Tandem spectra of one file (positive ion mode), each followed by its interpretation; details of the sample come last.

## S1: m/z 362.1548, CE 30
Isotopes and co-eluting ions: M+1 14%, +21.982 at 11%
72.0817 : 20% C4H10N+; 75.0406 : 3%; 116.0710 : 4%; 130.0495 : 5% C5H8NO3+; 136.0625 : 4%; 148.0596 : 18%; 169.0975 : 6% C8H13N2O2+; 187.1080 : 100% C8H15N2O3+; 208.1058 : 3%; 211.8778 : 4%; 215.1026 : 6% C9H15N2O4+; 247.7768 : 3%
-> Likely formula C14H23N3O8 ([M+H]+, ion C14H24N3O8+). Class: Polypeptides. (p = 0.98). Retention 159 s.
Candidates for C14H23N3O8 [M+H]+, with the chance of each: 0.11 Asp-Val-Glu, CC(C)C(NC(=O)C(N)CC(=O)O)C(=O)NC(CCC(=O)O)C(=O)O; 0.05 Val-Asp-Glu, CC(C)C(N)C(=O)NC(CC(=O)O)C(=O)NC(CCC(=O)O)C(=O)O; 0.84 other

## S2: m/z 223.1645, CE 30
58.0660 : 8% C3H8N+; 70.0662 : 10% C4H8N+; 86.0970 : 5% C5H12N+; 116.0709 : 100% C5H10NO2+; 149.0237 : 17%; 149.9611 : 4%; 150.1127 : 9% C6H16NO3+ loss of C3H7NO; 153.1389 : 7%; 160.0968 : 7% C7H14NO3+ loss of C2H9NO; 165.0546 : 8%; 177.0529 : 3%; 178.1080 : 25% C7H16NO4+ loss of C2H7N; 179.1107 : 4%
-> Likely formula C9H19NO4 ([M+NH4]+, ion C9H23N2O4+). (p = 0.92). Retention 160 s.
Candidates for C9H19NO4 [M+NH4]+, with the chance of each: 0.14 CCOCCOCCOC(=O)N(C)C (in silico); 0.86 other

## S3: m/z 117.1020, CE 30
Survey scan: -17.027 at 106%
55.0552 : 12% C4H7+ loss of CH6N2O; 55.9453 : 4%; 56.0502 : 6% C3H6N+ loss of C2H7NO; 59.0498 : 4% C3H7O+ loss of C2H6N2; 70.0658 : 100% C4H8N+ loss of CH5NO; 71.0692 : 12%; 72.0818 : 89% C4H10N+ loss of CH3NO; 84.0447 : 16%; 84.9604 : 24%; 88.0763 : 26% C4H10NO+ loss of CH3N; 99.0443 : 6%; 117.1026 : 6% C5H13N2O+ (precursor)
-> Composition C5H13N2O+; not identified further. (p = 1.00). Retention 163 s.

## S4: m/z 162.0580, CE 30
58.0660 : 75% C3H8N+; 58.9960 : 7% C2H3S+; 69.9348 : 11%; 70.9427 : 7%; 72.0452 : 9% C3H6NO+ loss of C3H6OS; 73.0112 : 9% C3H5S+ loss of C3H7NO2; 76.0224 : 12% C2H6NS+ loss of C4H6O2; 84.9605 : 40%; 86.9903 : 15% C3H3OS+ loss of C3H9NO; 87.9455 : 8%; 88.9527 : 10%; 90.0553 : 10% C3H8NO2+ loss of C3H4S; 99.0265 : 13% C5H7S+ loss of CH5NO2; 102.9684 : 14%; 103.9397 : 34%; 105.0011 : 15% C3H5O2S+ loss of C3H7N; 114.9569 : 36%; 116.0531 : 41% C5H10NS+ loss of CH2O2; 116.9729 : 20%; 117.9799 : 36%; 118.9794 : 9%; 121.9511 : 9%; 132.9671 : 11%; 134.9742 : 13%; 144.0652 : 14%; 145.0313 : 100% C6H9O2S+ loss of NH3; 147.9660 : 9%; 162.0590 : 53% C6H12NO2S+ (precursor)
-> Likely formula C6H11NO2S ([M+H]+, ion C6H12NO2S+). Class: Carboxylic acids and derivatives. (p = 0.94). Retention 184 s.
Candidates for C6H11NO2S [M+H]+, with the chance of each: 0.20 2-ethyl-1,3-thiazolidine-4-carboxylic acid, CCC1NC(C(=O)O)CS1; 0.14 CC1(C)NC(C(=O)O)CS1; 0.66 other

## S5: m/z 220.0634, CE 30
58.0659 : 5% C3H8N+; 66.9034 : 2%; 70.0657 : 6% C4H8N+; 70.9773 : 2%; 72.0817 : 2%; 81.0707 : 2%; 84.9605 : 2%; 97.0654 : 2%; 105.0012 : 4%; 116.0711 : 13% C5H10NO2+; 128.0529 : 8% C6H10NS+ loss of C2H4O4; 137.1071 : 6%; 141.0009 : 5% C6H5O2S+ loss of C2H9NO2; 161.0967 : 4%; 174.0590 : 100% C7H12NO2S+ loss of CH2O2; 175.0633 : 3%; 189.0430 : 5%; 191.0833 : 2%; 207.0534 : 4%; 220.0639 : 5% C8H14NO4S+ (precursor)
-> Likely formula C8H13NO4S ([M+H]+, ion C8H14NO4S+). Class: Carboxylic acids and derivatives. (p = 0.95). Retention 213 s.
Candidates for C8H13NO4S [M+H]+, with the chance of each: 0.12 CC1(C)SCC(C(=O)O)NC1C(=O)O (in silico); 0.03 CCC(C(=O)O)C1NC(C(=O)O)CS1 (in silico); 0.85 other

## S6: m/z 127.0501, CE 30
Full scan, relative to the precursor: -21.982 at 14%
55.0552 : 1% C4H7+ loss of CN2O2; 81.0340 : 2%; 82.0657 : 5%; 83.0862 : 1%; 84.0450 : 6% C4H6NO+ loss of HNCO; 85.0653 : 1%; 99.0443 : 1%; 100.0760 : 1%; 109.0398 : 4% C5H5N2O+ loss of H2O; 110.0239 : 20% C5H4NO2+ loss of NH3; 127.0501 : 100% C5H7N2O2+ (precursor)
-> Composition C5H7N2O2+; not identified further. Class: Diazines. (p = 1.00). Retention 242 s.

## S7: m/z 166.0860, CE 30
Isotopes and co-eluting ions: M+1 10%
120.0812 : 100% C8H10N+ loss of CH2O2; 121.0845 : 4%; 131.0497 : 4% C9H7O+ loss of H2O + NH3; 149.0595 : 3%; 166.0871 : 8% C9H12NO2+ (precursor)
-> Composition C9H12NO2+; not identified further. Class: Carboxylic acids and derivatives. (p = 1.00). Retention 245 s.

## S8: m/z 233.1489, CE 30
56.0503 : 4%; 58.0659 : 3%; 74.0608 : 100% C3H8NO+; 76.0402 : 6% C2H6NO2+; 84.0455 : 8% C4H6NO+; 85.0289 : 7% C4H5O2+; 86.0970 : 8% C5H12N+; 112.0219 : 4%; 114.0378 : 15%; 130.0326 : 28%; 132.1018 : 31% C6H14NO2+; 140.0168 : 6%; 143.0282 : 3%; 158.0268 : 3%; 169.0598 : 15%; 170.0630 : 3%; 187.1443 : 17% C9H19N2O2+ loss of CH2O2; 189.1392 : 2%; 215.0487 : 7%
-> Likely formula C10H20N2O4 ([M+H]+, ion C10H21N2O4+). Class: Carboxylic acids and derivatives. (p = 0.99). Retention 274 s.

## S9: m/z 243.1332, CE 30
84.0447 : 54% C4H6NO+; 86.0970 : 100% C5H12N+; 87.1006 : 4%; 129.0662 : 9% C5H9N2O2+; 132.1018 : 93% C6H14NO2+; 141.0662 : 7% C6H9N2O2+; 197.1279 : 68%; 198.1319 : 3%; 243.1339 : 9% C11H19N2O4+ (precursor)
-> Likely formula C11H18N2O4 ([M+H]+, ion C11H19N2O4+). Class: Carboxylic acids and derivatives. (p = 0.91). Retention 278 s.
Candidates for C11H18N2O4 [M+H]+, with the chance of each: 0.13 Pyroglutamylleucine, CC(C)CC(NC(=O)C1CCC(=O)N1)C(=O)O; 0.03 CC(C)CC1NC(=O)C(CCC(=O)O)NC1=O; 0.84 other

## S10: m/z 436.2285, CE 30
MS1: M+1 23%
57.0709 : 21% C4H9+; 60.0452 : 17% C2H6NO+; 61.0112 : 14%; 71.0863 : 53% C5H11+; 74.0607 : 31% C3H8NO+; 75.0271 : 18%; 78.9684 : 6%; 84.0447 : 12% C4H6NO+; 85.1018 : 26% C6H13+; 93.0367 : 10%; 95.0169 : 6%; 99.1173 : 9% C7H15+; 105.0737 : 7%; 117.0737 : 36%; 126.0550 : 100% C6H8NO2+; 132.1019 : 14% C6H14NO2+; 135.0833 : 12%; 138.0545 : 38% C7H8NO2+; 144.0660 : 34% C6H10NO3+; 149.0232 : 12% C8H5O3+; 168.0657 : 9% C8H10NO3+; 186.0759 : 55% C8H12NO4+; 187.1445 : 13% C9H19N2O2+; 204.0874 : 38% C8H14NO5+; 215.1385 : 10%; 233.1507 : 43% C10H21N2O4+; 283.2816 : 8%; 301.2903 : 9%
-> Likely formula C18H33N3O9 ([M+H]+, ion C18H34N3O9+). Class: Organooxygen compounds. (p = 0.94). Retention 309 s.
Candidates for C18H33N3O9 [M+H]+, with the chance of each: 0.10 CC(=O)NC1C(OC(C)C(N)C(=O)NC(CC(C)C)C(=O)O)OC(CO)C(O)C1O (in silico); 0.06 CCC(C)C(NC(=O)C(N)C(C)OC1OC(CO)C(O)C(O)C1NC(C)=O)C(=O)O (in silico); 0.84 other

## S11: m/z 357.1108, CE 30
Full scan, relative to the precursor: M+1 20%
57.0709 : 30% C4H9+; 59.0321 : 9%; 61.0112 : 16% C2H5S+; 71.0864 : 29% C5H11+; 73.0473 : 6%; 75.0272 : 18% C3H7S+; 77.0064 : 9% C2H5OS+; 79.0217 : 8% C2H7OS+; 85.1018 : 25% C6H13+; 86.0970 : 4% C5H12N+; 91.0585 : 8% C4H11S+; 93.0376 : 18% C3H9OS+; 95.0169 : 7% C2H7O2S+; 97.1017 : 7% C7H13+; 99.0630 : 5%; 102.0376 : 14% C4H8NS+; 103.0580 : 8% C5H11S+; 117.0736 : 24% C6H13S+; 131.0170 : 6% C5H7O2S+; 133.9337 : 3%; 135.0833 : 4% C6H15OS+; 136.0760 : 8% C8H10NO+; 148.0426 : 100% C5H10NO2S+; 179.9366 : 3%; 182.0824 : 13% C9H12NO3+; 237.0585 : 3%; 240.0674 : 5%; 311.1067 : 14% C14H19N2O4S+ loss of CH2O2
-> Likely formula C15H20N2O6S ([M+H]+, ion C15H21N2O6S+). Class: Carboxylic acids and derivatives. (p = 0.96). Retention 318 s.

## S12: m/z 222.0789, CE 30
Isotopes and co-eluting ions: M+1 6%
98.0607 : 17% C5H8NO+; 102.0552 : 2%; 144.0656 : 100% C6H10NO3+ loss of C2H6OS; 145.0697 : 3%
-> Composition C8H16NO4S+; not identified further. Class: Carboxylic acids and derivatives. (p = 0.97). Retention 322 s.

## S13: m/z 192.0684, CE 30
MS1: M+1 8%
56.0506 : 16% C3H6N+; 57.0709 : 10% C4H9+; 58.0659 : 3%; 59.0501 : 9% C3H7O+; 61.0117 : 15% C2H5S+; 88.0402 : 3%; 90.9481 : 3%; 93.0374 : 8% C3H9OS+ loss of C4H5NO2; 95.0160 : 2%; 98.0606 : 42% C5H8NO+ loss of C2H6O2S; 99.0640 : 2%; 102.0555 : 6% C4H8NO2+ loss of C3H6OS; 104.0533 : 85% C4H10NS+ loss of C3H4O3; 105.9350 : 5%; 113.9641 : 2%; 117.0738 : 3%; 127.9566 : 7%; 128.9509 : 4%; 133.0324 : 25% C5H9O2S+ loss of C2H5NO; 135.0833 : 4%; 144.0654 : 100% C6H10NO3+ loss of CH4S; 145.0696 : 3%; 146.0638 : 30% C6H12NOS+ loss of CH2O2; 148.1129 : 7%; 150.0584 : 71% C5H12NO2S+ loss of C2H2O; 159.9471 : 4%; 163.9771 : 6%; 177.9562 : 13%
-> Likely formula C7H13NO3S ([M+H]+, ion C7H14NO3S+). Class: Carboxylic acids and derivatives. (p = 1.00). Retention 323 s.

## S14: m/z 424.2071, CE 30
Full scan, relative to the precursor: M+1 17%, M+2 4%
71.0232 : 5%; 86.0970 : 42% C5H12N+; 136.0759 : 100% C8H10NO+; 137.0797 : 4%; 148.0596 : 9%; 249.1583 : 50%; 250.1651 : 3%; 311.1221 : 16%
-> Likely formula C20H29N3O7 ([M+H]+, ion C20H30N3O7+). (p = 0.98). Retention 329 s.
Candidates for C20H29N3O7 [M+H]+, with the chance of each: 0.49 Tyr-Leu-Glu, CC(C)CC(NC(=O)C(N)Cc1ccc(O)cc1)C(=O)NC(CCC(=O)O)C(=O)O; 0.05 Tyr-Ile-Glu, CCC(C)C(NC(=O)C(N)Cc1ccc(O)cc1)C(=O)NC(CCC(=O)O)C(=O)O; 0.46 other

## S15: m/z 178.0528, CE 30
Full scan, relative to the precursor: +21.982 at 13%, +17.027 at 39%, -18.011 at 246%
59.0502 : 4% C3H7O+; 60.0451 : 4%; 70.0662 : 19% C4H8N+; 84.9604 : 6%; 87.0273 : 28% C4H7S+ loss of C2H5NO3; 88.0221 : 15% C3H6NS+ loss of C3H6O3; 90.0180 : 6% C2H4NO3+ loss of C4H8S; 91.0552 : 3%; 98.0607 : 52% C5H8NO+ loss of CH4O2S; 104.0534 : 13% C4H10NS+ loss of C2H2O3; 105.9360 : 5%; 114.0379 : 44% C5H8NS+ loss of CH2O2 + H2O; 115.0211 : 10% C5H7OS+ loss of CH5NO2; 116.0710 : 5% C5H10NO2+ loss of CH2OS; 116.9524 : 15%; 117.9596 : 9%; 118.9680 : 8%; 119.9753 : 14% C2H2NO3S+ loss of C4H10; 126.0548 : 26% C6H8NO2+ loss of H4OS; 132.0484 : 77% C5H10NOS+ loss of CH2O2; 133.0327 : 4% C5H9O2S+ loss of CH3NO; 134.0970 : 4%; 134.9630 : 7%; 144.0656 : 5% C6H10NO3+ loss of H2S; 145.9552 : 3%; 149.0232 : 3%; 160.0428 : 100% C6H10NO2S+ loss of H2O; 161.0463 : 3%
-> Likely formula C6H11NO3S ([M+H]+, ion C6H12NO3S+). Class: Carboxylic acids and derivatives. (p = 0.99). Retention 338 s.

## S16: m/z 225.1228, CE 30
57.0705 : 23% C4H9+; 81.0707 : 36% C6H9+; 93.0708 : 49% C7H9+; 95.0863 : 29% C7H11+; 105.0338 : 69% C7H5O+; 121.0644 : 45% C8H9O+; 153.0922 : 25% C9H13O2+ loss of C2H4N2O; 161.0967 : 33%; 165.0546 : 100% C9H9O3+ loss of C2H8N2; 166.0587 : 28%; 180.1015 : 65%
-> Composition C11H17N2O3+; not identified further. (p = 0.99). Retention 361 s.

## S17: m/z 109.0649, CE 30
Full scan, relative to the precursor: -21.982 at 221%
53.0394 : 19% C4H5+ loss of C3H4O; 67.0552 : 52% C5H7+ loss of C2H2O; 80.0503 : 28%; 81.0707 : 70% C6H9+ loss of CO; 109.0649 : 100% C7H9O+ (precursor)
-> Likely formula C7H8O ([M+H]+, ion C7H9O+). (p = 0.99). Retention 361 s.
Candidates for C7H8O [M+H]+, with the chance of each: 0.03 Benzyl alcohol, OCc1ccccc1; 0.03 tricyclo[4.1.0.02,7]hept-4-en-3-ol, OC1C=CC2C3C1C23; 0.03 bicyclo[3.2.0]hepta-3,6-dien-2-ol, OC1C=CC2C=CC12; 0.03 Cc1cccc(O)c1; 0.88 other

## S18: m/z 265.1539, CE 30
72.0817 : 4% C4H10N+; 85.0289 : 12%; 97.0654 : 2%; 103.0392 : 4%; 109.0647 : 2%; 118.0871 : 4% C5H12NO2+; 120.0813 : 100% C8H10N+; 121.0847 : 2%; 127.0759 : 3%; 169.0850 : 9%; 170.0883 : 3%; 177.1289 : 3%; 183.1027 : 4%; 207.0647 : 3%; 265.1537 : 5% C14H21N2O3+ (precursor)
-> Level 3: C14H20N2O3 | [M+H]+ | Phenylalanylvaline or isomer | OC(=O)C(NC(=O)C(N)Cc1ccccc1)C(C)C. Class: Organic acids and derivatives > Carboxylic acids and derivatives. Retention 363 s.

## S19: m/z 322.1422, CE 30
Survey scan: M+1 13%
60.0452 : 13% C2H6NO+; 76.0225 : 22% C2H6NS+; 86.0971 : 100% C5H12N+; 100.0220 : 48% C4H6NS+; 102.0552 : 9% C4H8NO2+; 111.0444 : 7% C6H7O2+; 117.0485 : 7% C4H9N2S+; 118.0324 : 9% C4H8NOS+; 130.0497 : 31% C5H8NO3+; 132.1019 : 69% C6H14NO2+; 145.0430 : 62% C5H9N2OS+; 147.0772 : 21% C5H11N2O3+; 155.1170 : 9%; 163.0539 : 42% C5H11N2O2S+; 173.1287 : 13% C8H17N2O2+; 191.0483 : 42% C6H11N2O3S+; 218.8675 : 9%; 219.1349 : 63% C9H19N2O4+; 229.1215 : 8%; 258.8632 : 7%; 274.2899 : 7%; 308.8963 : 8%
-> Likely formula C12H23N3O5S ([M+H]+, ion C12H24N3O5S+). Class: Polypeptides. (p = 0.99). Retention 375 s.

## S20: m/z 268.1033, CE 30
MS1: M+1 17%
57.0709 : 4%; 69.0707 : 4%; 71.0863 : 3%; 81.0707 : 3%; 83.0862 : 5% C6H11+; 95.0865 : 8% C7H11+; 97.1017 : 2%; 109.1014 : 4%; 120.0449 : 42% C7H6NO+; 121.0480 : 4%; 136.0623 : 100% C5H6N5+; 195.1015 : 2%; 253.8800 : 2%; 268.1060 : 6% C10H14N5O4+ (precursor)
-> Likely formula C10H13N5O4 ([M+H]+, ion C10H14N5O4+). (p = 0.96). Retention 376 s.

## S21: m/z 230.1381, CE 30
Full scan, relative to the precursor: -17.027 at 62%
57.0709 : 78% C4H9+; 58.0660 : 44%; 72.0817 : 43%; 88.0763 : 86%; 95.0863 : 52% C7H11+; 96.9956 : 43%; 107.0859 : 63% C8H11+; 109.0658 : 100% C7H9O+; 111.0444 : 33% C6H7O2+; 123.0804 : 49% C8H11O+; 139.0755 : 60% C8H11O2+ loss of C3H9NO2; 149.0957 : 53% C10H13O+ loss of CH7NO3; 151.0750 : 42% C9H11O2+ loss of C2H9NO2; 153.0904 : 39%; 155.0712 : 63% C8H11O3+ loss of C3H9NO; 158.0268 : 60%; 165.0908 : 64% C10H13O2+ loss of CH7NO2; 167.1069 : 39% C10H15O2+ loss of CH5NO2; 169.0871 : 70% C9H13O3+ loss of C2H7NO; 190.7981 : 32%; 195.1015 : 42% C11H15O3+ loss of H2O + NH3; 203.9107 : 37%; 212.1618 : 41%; 213.1117 : 51%; 214.0888 : 38%
-> Composition C11H20NO4+; not identified further. (p = 0.99). Retention 380 s.

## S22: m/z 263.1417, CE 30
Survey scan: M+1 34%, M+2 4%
56.0502 : 24% C3H6N+; 61.0116 : 5% C2H5S+; 86.0970 : 5% C5H12N+; 87.0451 : 3%; 101.0603 : 5%; 104.0533 : 100% C4H10NS+; 116.0710 : 3% C5H10NO2+; 132.1019 : 7% C6H14NO2+; 139.0755 : 2%; 141.0549 : 3%; 169.0866 : 13%; 188.0950 : 5%; 189.0874 : 3%; 215.1388 : 11% C10H19N2O3+ loss of CH4S; 217.1366 : 4%; 219.8783 : 2%; 222.2129 : 2%; 227.0923 : 4%; 234.0956 : 2%
-> C11H22N2O3S, [M+H]+: Met-Leu or an isomer (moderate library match). CSCCC(N)C(=O)NC(CC(C)C)C(=O)O. Belongs to Carboxylic acids and derivatives. Retention 383 s.

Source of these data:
Sample origin: Homo sapiens
Mass spectrometer: Agilent 6545 QTOF
Extract: 80% methanol
Strain: MDA-MB-231
Genotype: KDM2B knockdown (shKDM2B)
Material: breast cancer cells
Sample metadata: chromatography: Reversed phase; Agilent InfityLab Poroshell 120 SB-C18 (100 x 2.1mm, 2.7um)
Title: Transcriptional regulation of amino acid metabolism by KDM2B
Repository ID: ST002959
